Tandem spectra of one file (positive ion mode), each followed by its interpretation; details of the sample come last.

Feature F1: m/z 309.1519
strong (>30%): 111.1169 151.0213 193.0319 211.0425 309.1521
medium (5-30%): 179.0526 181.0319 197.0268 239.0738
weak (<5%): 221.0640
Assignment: The ion is C17H25O3S+. Estimated probability 0.96. RT 268 s.
Peak formulas, by exact mass: 111.1169 = C8H15+ (C9H10O3S lost) | 151.0213 = C8H7OS+ (C9H18O2 lost) | 179.0526 = C10H11OS+ (C7H14O2 lost) | 181.0319 = C9H9O2S+ (C8H16O lost) | 193.0319 = C10H9O2S+ (C7H16O lost) | 197.0268 = C9H9O3S+ (C8H16 lost) | 211.0425 = C10H11O3S+ (C7H14 lost) | 221.0640 = C12H13O2S+ (C5H12O lost) | 239.0738 = C12H15O3S+ (C5H10 lost) | 309.1521 = C17H25O3S+ (precursor)

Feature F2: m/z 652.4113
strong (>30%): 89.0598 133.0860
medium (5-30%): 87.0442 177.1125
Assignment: Level 3: C28H58O15 | [M+NH4]+ | HO-PEG14-OH or isomer | OCCOCCOCCOCCOCCOCCOCCOCCOCCOCCOCCOCCOCCOCCO. RT 269 s.
Peak formulas, by exact mass: 87.0442 = C4H7O2+ | 89.0598 = C4H9O2+ | 133.0860 = C6H13O3+ | 177.1125 = C8H17O4+

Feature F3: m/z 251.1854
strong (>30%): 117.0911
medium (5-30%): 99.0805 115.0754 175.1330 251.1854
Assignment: The ion is C12H27O5+. Estimated probability 1.00. RT 273 s.
Peak formulas, by exact mass: 99.0805 = C6H11O+ (C6H16O4 lost) | 115.0754 = C6H11O2+ (C6H16O3 lost) | 117.0911 = C6H13O2+ (C6H14O3 lost) | 175.1330 = C9H19O3+ (C3H8O2 lost) | 251.1854 = C12H27O5+ (precursor)

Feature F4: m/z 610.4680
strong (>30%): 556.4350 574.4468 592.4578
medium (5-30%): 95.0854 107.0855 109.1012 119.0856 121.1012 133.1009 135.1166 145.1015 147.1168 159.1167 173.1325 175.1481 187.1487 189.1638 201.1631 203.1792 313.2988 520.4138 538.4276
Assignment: C35H64NO7+; most likely C35H63NO7 as [M+H]+. No structure assigned. Estimated probability 0.96. RT 275 s.
Peak formulas, by exact mass: 95.0854 = C7H11+ | 107.0855 = C8H11+ | 109.1012 = C8H13+ | 119.0856 = C9H11+ | 121.1012 = C9H13+ | 133.1009 = C10H13+ | 135.1166 = C10H15+ | 145.1015 = C11H13+ | 147.1168 = C11H15+ | 159.1167 = C12H15+ | 173.1325 = C13H17+ | 175.1481 = C13H19+ | 187.1487 = C14H19+ | 189.1638 = C14H21+ | 201.1631 = C15H21+ | 203.1792 = C15H23+ | 520.4138 = C35H54NO2+ (H10O5 lost) | 538.4276 = C35H56NO3+ (H8O4 lost) | 556.4350 = C35H58NO4+ (3 H2O lost) | 574.4468 = C35H60NO5+ (2 H2O lost) | 592.4578 = C35H62NO6+ (H2O lost)

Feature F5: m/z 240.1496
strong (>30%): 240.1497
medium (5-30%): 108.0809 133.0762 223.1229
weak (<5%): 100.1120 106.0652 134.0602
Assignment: Best structure, with high confidence: Ditolylguanidine, Cc1ccccc1N=C(N)Nc1ccccc1C (C15H17N3, [M+H]+). Estimated probability 0.95. RT 277 s.
Peak formulas, by exact mass: 106.0652 = C7H8N+ (C8H10N2 lost) | 108.0809 = C7H10N+ (C8H8N2 lost) | 133.0762 = C8H9N2+ (C7H9N lost) | 223.1229 = C15H15N2+ (NH3 lost) | 240.1497 = C15H18N3+ (precursor)
Candidates for C15H17N3 [M+H]+, with the chance of each: Ditolylguanidine, Cc1ccccc1N=C(N)Nc1ccccc1C (95%) | something else (5%)

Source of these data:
Source given for the study: Ocean Environmental Samples
Acquired on: Q Exactive
Study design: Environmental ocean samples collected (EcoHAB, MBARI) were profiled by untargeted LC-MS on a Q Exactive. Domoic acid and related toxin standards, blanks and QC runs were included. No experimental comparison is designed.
This injection: method: Q Exactive
Dataset: 220420 EcoHABMBARI0421 EnvMetabOrbi
Keywords: Ocean
